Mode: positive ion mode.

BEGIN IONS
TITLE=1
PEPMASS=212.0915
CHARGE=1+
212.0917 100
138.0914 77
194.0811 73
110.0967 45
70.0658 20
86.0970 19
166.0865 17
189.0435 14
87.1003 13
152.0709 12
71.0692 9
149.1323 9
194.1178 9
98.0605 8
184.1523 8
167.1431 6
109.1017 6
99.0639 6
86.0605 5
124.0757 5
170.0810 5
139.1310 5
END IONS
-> C10H14NO4+; most likely C10H13NO4 as [M+H]+. No structure assigned. Estimated probability 0.85. tR 6.8 min.
Peak assignments: 70.0658 C4H8N+ | 86.0605 C4H8NO+ | 98.0605 C5H8NO+ | 109.1017 C8H13+ | 110.0967 C7H12N+ | 124.0757 C7H10NO+ | 138.0914 C8H12NO+ | 152.0709 C8H10NO2+ | 166.0865 C9H12NO2+ | 170.0810 C8H12NO3+ | 194.0811 C10H12NO3+ | 212.0917 C10H14NO4+ (precursor)

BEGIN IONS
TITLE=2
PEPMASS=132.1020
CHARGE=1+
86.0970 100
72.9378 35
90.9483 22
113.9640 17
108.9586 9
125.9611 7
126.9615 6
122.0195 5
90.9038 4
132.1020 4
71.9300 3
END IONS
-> C6H14NO2+; most likely C6H13NO2 as [M+H]+. No structure assigned. Likely class: Carboxylic acids and derivatives. Estimated probability 0.99. tR 6.8 min.
Chance of each structure for C6H13NO2 [M+H]+: Leucine, CC(C)CC(N)C(=O)O (0.34) | Isoleucine, CCC(C)C(N)C(=O)O (0.06) | something else (0.60)
Peak assignments: 86.0970 C5H12N+ | 132.1020 C6H14NO2+ (precursor)

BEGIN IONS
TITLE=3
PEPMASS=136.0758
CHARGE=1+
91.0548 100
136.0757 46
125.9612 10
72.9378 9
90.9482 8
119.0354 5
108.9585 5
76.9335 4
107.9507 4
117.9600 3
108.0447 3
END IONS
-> Composition C8H10NO+; not identified further. Estimated probability 1.00. tR 6.8 min.
Peak assignments: 91.0548 C7H7+ | 136.0757 C8H10NO+ (precursor)

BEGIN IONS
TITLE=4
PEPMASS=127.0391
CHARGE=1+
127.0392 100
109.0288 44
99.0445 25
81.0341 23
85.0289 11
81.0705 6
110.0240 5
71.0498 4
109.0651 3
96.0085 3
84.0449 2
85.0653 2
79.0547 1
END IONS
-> Composition C6H7O3+; not identified further. Estimated probability 1.00. tR 6.9 min.
Peak assignments: 71.0498 C4H7O+ | 81.0341 C5H5O+ | 85.0289 C4H5O2+ | 99.0445 C5H7O2+ | 109.0288 C6H5O2+ | 127.0392 C6H7O3+ (precursor)

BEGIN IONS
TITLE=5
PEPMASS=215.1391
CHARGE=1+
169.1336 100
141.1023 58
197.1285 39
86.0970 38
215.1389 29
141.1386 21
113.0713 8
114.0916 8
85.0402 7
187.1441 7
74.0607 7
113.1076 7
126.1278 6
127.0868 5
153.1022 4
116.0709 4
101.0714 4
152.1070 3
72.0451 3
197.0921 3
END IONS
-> C10H19N2O3+; most likely C10H18N2O3 as [M+H]+. No structure assigned. Estimated probability 0.97. tR 6.9 min.
Chance of each structure for C10H18N2O3 [M+H]+: CC(C)CC1NC(=O)C(C(C)O)NC1=O (0.23) | 3-butan-2-yl-6-(1-hydroxyethyl)piperazine-2,5-dione, CCC(C)C1NC(=O)C(C(C)O)NC1=O (in silico) (0.10) | CC(C)CC1NC(C(C)C(=O)O)NC1=O (0.03) | something else (0.64)
Peak assignments: 74.0607 C3H8NO+ | 85.0402 C3H5N2O+ | 86.0970 C5H12N+ | 113.0713 C5H9N2O+ | 113.1076 C6H13N2+ | 114.0916 C6H12NO+ | 116.0709 C5H10NO2+ | 126.1278 C8H16N+ | 127.0868 C6H11N2O+ | 141.1023 C7H13N2O+ | 141.1386 C8H17N2+ | 153.1022 C8H13N2O+ | 169.1336 C9H17N2O+ | 187.1441 C9H19N2O2+ | 197.1285 C10H17N2O2+ | 215.1389 C10H19N2O3+ (precursor)

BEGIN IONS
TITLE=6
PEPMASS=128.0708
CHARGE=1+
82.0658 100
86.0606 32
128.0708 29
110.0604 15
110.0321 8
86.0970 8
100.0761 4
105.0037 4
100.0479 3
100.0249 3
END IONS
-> Composition C6H10NO2+; not identified further. Estimated probability 1.00. tR 6.9 min.
Peak assignments: 82.0658 C5H8N+ | 86.0606 C4H8NO+ | 100.0761 C5H10NO+ | 110.0604 C6H8NO+ | 128.0708 C6H10NO2+ (precursor)

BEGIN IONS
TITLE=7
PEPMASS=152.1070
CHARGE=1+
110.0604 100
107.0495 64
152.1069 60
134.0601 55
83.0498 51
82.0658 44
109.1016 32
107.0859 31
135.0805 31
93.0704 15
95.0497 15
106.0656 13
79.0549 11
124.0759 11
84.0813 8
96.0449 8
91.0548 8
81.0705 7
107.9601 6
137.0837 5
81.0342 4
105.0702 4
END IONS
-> Composition C9H14NO+; not identified further. Estimated probability 1.00. tR 6.9 min.
Peak assignments: 79.0549 C6H7+ | 81.0342 C5H5O+ | 81.0705 C6H9+ | 82.0658 C5H8N+ | 83.0498 C5H7O+ | 84.0813 C5H10N+ | 91.0548 C7H7+ | 93.0704 C7H9+ | 95.0497 C6H7O+ | 96.0449 C5H6NO+ | 105.0702 C8H9+ | 106.0656 C7H8N+ | 107.0495 C7H7O+ | 107.0859 C8H11+ | 109.1016 C8H13+ | 110.0604 C6H8NO+ | 124.0759 C7H10NO+ | 135.0805 C9H11O+ | 152.1069 C9H14NO+ (precursor)

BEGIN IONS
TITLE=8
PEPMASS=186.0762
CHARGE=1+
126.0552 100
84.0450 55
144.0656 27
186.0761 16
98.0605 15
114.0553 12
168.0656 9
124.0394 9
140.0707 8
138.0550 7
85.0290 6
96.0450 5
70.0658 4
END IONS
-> Composition C8H12NO4+; not identified further. Estimated probability 1.00. tR 6.9 min.
Chance of each structure: CC(=O)NC1C2OCC(O2)C(O)C1O as [M+H-H2O]+ (0.06) | N-acetylglucosamine, CC(=O)NC1C(O)OC(CO)C(O)C1O as [M+H-2H2O]+ (0.05) | CC(=O)NC1=CC(O)C(CO)OC1O as [M+H-H2O]+ (0.03) | something else (0.86)
Peak assignments: 70.0658 C4H8N+ | 84.0450 C4H6NO+ | 85.0290 C4H5O2+ | 96.0450 C5H6NO+ | 98.0605 C5H8NO+ | 114.0553 C5H8NO2+ | 124.0394 C6H6NO2+ | 126.0552 C6H8NO2+ | 138.0550 C7H8NO2+ | 140.0707 C7H10NO2+ | 144.0656 C6H10NO3+ | 168.0656 C8H10NO3+ | 186.0761 C8H12NO4+ (precursor)

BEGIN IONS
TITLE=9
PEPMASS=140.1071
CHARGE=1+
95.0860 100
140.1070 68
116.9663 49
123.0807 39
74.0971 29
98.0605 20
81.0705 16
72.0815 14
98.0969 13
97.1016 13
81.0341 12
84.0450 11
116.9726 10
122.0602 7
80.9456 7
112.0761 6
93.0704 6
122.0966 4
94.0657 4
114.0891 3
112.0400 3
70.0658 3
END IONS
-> Composition C8H14NO+; not identified further. Estimated probability 0.98. tR 7.0 min.
Peak assignments: 72.0815 C4H10N+ | 74.0971 C4H12N+ | 81.0341 C5H5O+ | 81.0705 C6H9+ | 84.0450 C4H6NO+ | 93.0704 C7H9+ | 95.0860 C7H11+ | 97.1016 C7H13+ | 98.0605 C5H8NO+ | 98.0969 C6H12N+ | 112.0761 C6H10NO+ | 122.0966 C8H12N+ | 123.0807 C8H11O+ | 140.1070 C8H14NO+ (precursor)

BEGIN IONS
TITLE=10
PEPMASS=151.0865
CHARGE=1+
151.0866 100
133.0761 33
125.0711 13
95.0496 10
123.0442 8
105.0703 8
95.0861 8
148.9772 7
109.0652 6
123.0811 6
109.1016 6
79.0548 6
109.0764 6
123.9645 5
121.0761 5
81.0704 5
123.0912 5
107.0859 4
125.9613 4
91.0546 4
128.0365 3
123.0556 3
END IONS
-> Composition C8H11N2O+; not identified further. Estimated probability 0.98. tR 7.1 min.
Peak assignments: 79.0548 C6H7+ | 81.0704 C6H9+ | 91.0546 C7H7+ | 95.0496 C6H7O+ | 95.0861 C7H11+ | 109.0652 C7H9O+ | 109.0764 C6H9N2+ | 121.0761 C7H9N2+ | 123.0556 C6H7N2O+ | 123.0912 C7H11N2+ | 125.0711 C6H9N2O+ | 133.0761 C8H9N2+ | 151.0866 C8H11N2O+ (precursor)

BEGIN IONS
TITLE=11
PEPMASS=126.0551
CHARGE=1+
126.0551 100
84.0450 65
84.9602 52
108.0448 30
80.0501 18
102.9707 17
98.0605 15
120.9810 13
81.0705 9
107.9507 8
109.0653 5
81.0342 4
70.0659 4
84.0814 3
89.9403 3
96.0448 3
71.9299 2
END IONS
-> C6H8NO2+; most likely C6H7NO2 as [M+H]+. No structure assigned. Estimated probability 0.92. tR 7.2 min.
Chance of each structure for C6H7NO2 [M+H]+: 1-(3-hydroxy-1H-pyrrol-2-yl)ethanone, CC(=O)c1[nH]ccc1O (0.04) | CC(=O)c1cc[nH]c1O (in silico) (0.04) | 1-(5-hydroxy-1H-pyrrol-2-yl)ethanone, CC(=O)c1ccc(O)[nH]1 (0.04) | something else (0.88)
Peak assignments: 70.0659 C4H8N+ | 80.0501 C5H6N+ | 81.0342 C5H5O+ | 84.0450 C4H6NO+ | 96.0448 C5H6NO+ | 98.0605 C5H8NO+ | 108.0448 C6H6NO+ | 126.0551 C6H8NO2+ (precursor)

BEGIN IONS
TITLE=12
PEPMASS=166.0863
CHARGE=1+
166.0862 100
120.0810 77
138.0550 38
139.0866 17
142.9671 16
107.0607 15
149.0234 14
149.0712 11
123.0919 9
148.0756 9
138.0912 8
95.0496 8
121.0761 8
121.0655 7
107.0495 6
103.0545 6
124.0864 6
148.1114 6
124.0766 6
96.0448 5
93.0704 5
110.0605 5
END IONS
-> C9H12NO2+; most likely C9H11NO2 as [M+H]+. No structure assigned. Estimated probability 0.90. tR 7.2 min.
Peak assignments: 93.0704 C7H9+ | 95.0496 C6H7O+ | 96.0448 C5H6NO+ | 103.0545 C8H7+ | 107.0495 C7H7O+ | 110.0605 C6H8NO+ | 120.0810 C8H10N+ | 121.0655 C8H9O+ | 124.0766 C7H10NO+ | 138.0550 C7H8NO2+ | 138.0912 C8H12NO+ | 148.0756 C9H10NO+ | 166.0862 C9H12NO2+ (precursor)

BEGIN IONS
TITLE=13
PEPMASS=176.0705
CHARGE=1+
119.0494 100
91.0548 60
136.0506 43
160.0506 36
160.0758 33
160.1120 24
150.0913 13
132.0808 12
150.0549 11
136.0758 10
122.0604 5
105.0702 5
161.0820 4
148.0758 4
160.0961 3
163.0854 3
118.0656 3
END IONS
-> Composition C10H10NO2+; not identified further. Estimated probability 0.99. tR 7.3 min.
Peak assignments: 91.0548 C7H7+ | 105.0702 C8H9+ | 119.0494 C8H7O+ | 122.0604 C7H8NO+ | 132.0808 C9H10N+ | 150.0549 C8H8NO2+

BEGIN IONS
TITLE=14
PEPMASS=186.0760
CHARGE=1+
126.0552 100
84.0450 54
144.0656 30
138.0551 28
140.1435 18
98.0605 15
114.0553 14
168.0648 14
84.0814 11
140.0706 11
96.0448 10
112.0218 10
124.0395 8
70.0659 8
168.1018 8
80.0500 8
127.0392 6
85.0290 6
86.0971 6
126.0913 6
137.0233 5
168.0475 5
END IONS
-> Composition C8H12NO4+; not identified further. Estimated probability 1.00. tR 7.3 min.
Peak assignments: 70.0659 C4H8N+ | 80.0500 C5H6N+ | 84.0450 C4H6NO+ | 84.0814 C5H10N+ | 85.0290 C4H5O2+ | 86.0971 C5H12N+ | 96.0448 C5H6NO+ | 98.0605 C5H8NO+ | 114.0553 C5H8NO2+ | 124.0395 C6H6NO2+ | 126.0552 C6H8NO2+ | 127.0392 C6H7O3+ | 137.0233 C7H5O3+ | 138.0551 C7H8NO2+ | 140.0706 C7H10NO2+ | 144.0656 C6H10NO3+ | 168.0648 C8H10NO3+

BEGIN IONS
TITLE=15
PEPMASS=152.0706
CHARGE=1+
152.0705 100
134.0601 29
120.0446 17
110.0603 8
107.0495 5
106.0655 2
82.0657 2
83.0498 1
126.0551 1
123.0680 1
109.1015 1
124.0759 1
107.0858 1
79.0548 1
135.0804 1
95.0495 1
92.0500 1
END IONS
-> Composition C8H10NO2+; not identified further. Estimated probability 1.00. tR 7.4 min.
Peak assignments: 82.0657 C5H8N+ | 83.0498 C5H7O+ | 106.0655 C7H8N+ | 107.0495 C7H7O+ | 110.0603 C6H8NO+ | 120.0446 C7H6NO+ | 126.0551 C6H8NO2+ | 134.0601 C8H8NO+ | 152.0705 C8H10NO2+ (precursor)

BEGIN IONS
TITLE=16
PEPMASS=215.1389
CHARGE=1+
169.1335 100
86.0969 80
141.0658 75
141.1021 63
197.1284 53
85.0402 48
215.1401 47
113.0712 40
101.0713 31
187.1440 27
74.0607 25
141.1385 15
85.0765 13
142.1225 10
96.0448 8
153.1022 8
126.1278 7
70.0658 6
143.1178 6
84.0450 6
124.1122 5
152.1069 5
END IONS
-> Composition C10H19N2O3+; not identified further. Estimated probability 1.00. tR 7.4 min.
Peak assignments: 70.0658 C4H8N+ | 74.0607 C3H8NO+ | 84.0450 C4H6NO+ | 85.0402 C3H5N2O+ | 85.0765 C4H9N2+ | 86.0969 C5H12N+ | 96.0448 C5H6NO+ | 101.0713 C4H9N2O+ | 113.0712 C5H9N2O+ | 124.1122 C8H14N+ | 126.1278 C8H16N+ | 141.0658 C6H9N2O2+ | 141.1021 C7H13N2O+ | 141.1385 C8H17N2+ | 142.1225 C8H16NO+ | 143.1178 C7H15N2O+ | 152.1069 C9H14NO+ | 153.1022 C8H13N2O+ | 169.1335 C9H17N2O+ | 187.1440 C9H19N2O2+ | 197.1284 C10H17N2O2+ | 215.1401 C10H19N2O3+ (precursor)

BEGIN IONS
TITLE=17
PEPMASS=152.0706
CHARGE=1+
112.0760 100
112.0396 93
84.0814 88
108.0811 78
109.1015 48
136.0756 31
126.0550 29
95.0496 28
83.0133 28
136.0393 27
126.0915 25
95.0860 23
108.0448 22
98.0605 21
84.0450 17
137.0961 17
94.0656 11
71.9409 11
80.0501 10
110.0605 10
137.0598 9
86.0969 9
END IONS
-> Composition C8H10NO2+; not identified further. Estimated probability 0.99. tR 7.5 min.
Peak assignments: 80.0501 C5H6N+ | 83.0133 C4H3O2+ | 84.0450 C4H6NO+ | 94.0656 C6H8N+ | 95.0496 C6H7O+ | 98.0605 C5H8NO+ | 108.0448 C6H6NO+ | 108.0811 C7H10N+ | 110.0605 C6H8NO+ | 112.0396 C5H6NO2+ | 126.0550 C6H8NO2+ | 136.0393 C7H6NO2+

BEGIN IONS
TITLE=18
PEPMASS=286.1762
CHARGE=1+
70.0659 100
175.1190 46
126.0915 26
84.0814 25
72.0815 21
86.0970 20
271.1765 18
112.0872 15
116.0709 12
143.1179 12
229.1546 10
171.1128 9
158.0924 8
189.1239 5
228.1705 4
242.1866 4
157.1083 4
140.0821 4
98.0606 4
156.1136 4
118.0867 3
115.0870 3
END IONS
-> C13H24N3O4+; most likely C13H23N3O4 as [M+H]+. No structure assigned. Estimated probability 0.97. tR 7.5 min.
Peak assignments: 70.0659 C4H8N+ | 72.0815 C4H10N+ | 84.0814 C5H10N+ | 86.0970 C5H12N+ | 112.0872 C5H10N3+ | 116.0709 C5H10NO2+ | 126.0915 C7H12NO+ | 143.1179 C7H15N2O+ | 158.0924 C6H12N3O2+ | 171.1128 C8H15N2O2+ | 189.1239 C8H17N2O3+ | 228.1705 C11H22N3O2+ | 229.1546 C11H21N2O3+ | 242.1866 C12H24N3O2+

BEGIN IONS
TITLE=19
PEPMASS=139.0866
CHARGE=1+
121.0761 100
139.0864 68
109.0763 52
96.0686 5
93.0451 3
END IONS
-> Composition C7H11N2O+; not identified further. Estimated probability 1.00. tR 7.5 min.
Peak assignments: 109.0763 C6H9N2+ | 121.0761 C7H9N2+ | 139.0864 C7H11N2O+ (precursor)

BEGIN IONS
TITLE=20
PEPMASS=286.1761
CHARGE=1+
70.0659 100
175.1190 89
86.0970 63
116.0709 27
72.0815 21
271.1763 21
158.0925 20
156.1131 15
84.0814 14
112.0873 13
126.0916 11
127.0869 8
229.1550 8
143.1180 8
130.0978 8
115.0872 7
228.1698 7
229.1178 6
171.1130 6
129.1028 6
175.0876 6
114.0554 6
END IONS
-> C13H24N3O4+; most likely C13H23N3O4 as [M+H]+. No structure assigned. Estimated probability 0.98. tR 7.5 min.
Peak assignments: 70.0659 C4H8N+ | 72.0815 C4H10N+ | 84.0814 C5H10N+ | 86.0970 C5H12N+ | 112.0873 C5H10N3+ | 114.0554 C5H8NO2+ | 115.0872 C5H11N2O+ | 116.0709 C5H10NO2+ | 126.0916 C7H12NO+ | 127.0869 C6H11N2O+ | 129.1028 C6H13N2O+ | 130.0978 C5H12N3O+ | 143.1180 C7H15N2O+ | 156.1131 C7H14N3O+ | 158.0925 C6H12N3O2+ | 171.1130 C8H15N2O2+ | 175.0876 C10H11N2O+ | 229.1178 C10H17N2O4+ | 229.1550 C11H21N2O3+

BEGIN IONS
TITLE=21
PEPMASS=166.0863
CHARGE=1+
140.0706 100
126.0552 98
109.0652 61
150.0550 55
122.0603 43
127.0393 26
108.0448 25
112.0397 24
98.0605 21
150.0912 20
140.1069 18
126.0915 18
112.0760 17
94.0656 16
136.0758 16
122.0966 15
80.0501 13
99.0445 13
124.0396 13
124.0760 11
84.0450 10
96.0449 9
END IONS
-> Composition C9H12NO2+; not identified further. Estimated probability 0.99. tR 7.6 min.
Peak assignments: 80.0501 C5H6N+ | 84.0450 C4H6NO+ | 94.0656 C6H8N+ | 96.0449 C5H6NO+ | 98.0605 C5H8NO+ | 99.0445 C5H7O2+ | 108.0448 C6H6NO+ | 109.0652 C7H9O+ | 112.0397 C5H6NO2+ | 112.0760 C6H10NO+ | 122.0603 C7H8NO+ | 122.0966 C8H12N+ | 124.0396 C6H6NO2+ | 124.0760 C7H10NO+ | 126.0552 C6H8NO2+ | 136.0758 C8H10NO+ | 140.0706 C7H10NO2+ | 150.0550 C8H8NO2+

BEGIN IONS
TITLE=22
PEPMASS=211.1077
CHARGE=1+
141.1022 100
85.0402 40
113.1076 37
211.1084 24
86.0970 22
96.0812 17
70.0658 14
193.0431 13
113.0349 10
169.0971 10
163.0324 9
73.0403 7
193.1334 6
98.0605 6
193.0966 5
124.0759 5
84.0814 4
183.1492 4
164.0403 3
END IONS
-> Composition C10H15N2O3+; not identified further. Likely class: Carboxylic acids and derivatives. Estimated probability 0.99. tR 7.6 min.
Peak assignments: 70.0658 C4H8N+ | 73.0403 C2H5N2O+ | 84.0814 C5H10N+ | 85.0402 C3H5N2O+ | 86.0970 C5H12N+ | 96.0812 C6H10N+ | 98.0605 C5H8NO+ | 113.0349 C4H5N2O2+ | 113.1076 C6H13N2+ | 124.0759 C7H10NO+ | 141.1022 C7H13N2O+ | 169.0971 C8H13N2O2+ | 193.0966 C10H13N2O2+ | 211.1084 C10H15N2O3+ (precursor)

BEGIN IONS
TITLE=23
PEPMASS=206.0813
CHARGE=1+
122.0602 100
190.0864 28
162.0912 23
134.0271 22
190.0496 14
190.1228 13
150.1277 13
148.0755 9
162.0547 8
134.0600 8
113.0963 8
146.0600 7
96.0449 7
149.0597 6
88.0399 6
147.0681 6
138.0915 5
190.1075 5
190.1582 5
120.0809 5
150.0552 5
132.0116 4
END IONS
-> Composition C11H12NO3+; not identified further. Estimated probability 0.99. tR 7.7 min.
Peak assignments: 88.0399 C3H6NO2+ | 96.0449 C5H6NO+ | 120.0809 C8H10N+ | 122.0602 C7H8NO+ | 134.0600 C8H8NO+ | 146.0600 C9H8NO+ | 148.0755 C9H10NO+ | 149.0597 C9H9O2+ | 150.0552 C8H8NO2+ | 162.0547 C9H8NO2+ | 162.0912 C10H12NO+ | 190.0496 C10H8NO3+

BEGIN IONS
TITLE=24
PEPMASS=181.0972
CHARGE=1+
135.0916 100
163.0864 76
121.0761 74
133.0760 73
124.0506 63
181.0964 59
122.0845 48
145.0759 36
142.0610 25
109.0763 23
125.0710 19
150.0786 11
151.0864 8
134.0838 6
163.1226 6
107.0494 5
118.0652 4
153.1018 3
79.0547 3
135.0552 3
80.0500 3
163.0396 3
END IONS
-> Composition C9H13N2O2+; not identified further. Estimated probability 0.99. tR 7.8 min.
Peak assignments: 107.0494 C7H7O+ | 109.0763 C6H9N2+ | 121.0761 C7H9N2+ | 122.0845 C7H10N2+• | 125.0710 C6H9N2O+ | 133.0760 C8H9N2+ | 135.0916 C8H11N2+ | 145.0759 C9H9N2+ | 150.0786 C8H10N2O+• | 151.0864 C8H11N2O+ | 163.0864 C9H11N2O+ | 181.0964 C9H13N2O2+ (precursor)

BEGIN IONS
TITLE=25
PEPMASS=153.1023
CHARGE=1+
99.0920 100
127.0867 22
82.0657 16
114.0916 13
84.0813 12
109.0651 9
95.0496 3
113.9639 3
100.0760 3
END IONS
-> Composition C8H13N2O+; not identified further. Estimated probability 0.96. tR 7.9 min.
Peak assignments: 82.0657 C5H8N+ | 84.0813 C5H10N+ | 99.0920 C5H11N2+ | 109.0651 C7H9O+ | 114.0916 C6H12NO+ | 127.0867 C6H11N2O+

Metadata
Sample origin: Streptomyces scabiei
Acquired on: Q Exactive
Study design: Streptomyces scabiei 87.22 was grown on three media (modified MYM, YMS and OBA) and extracted with ethyl acetate. Medium-only controls were run alongside cultures to separate strain metabolites from medium background.
Sample: medium: modified MYM agar; strain: 87.22; extract: ethyl acetate; genotype: wild type
Project: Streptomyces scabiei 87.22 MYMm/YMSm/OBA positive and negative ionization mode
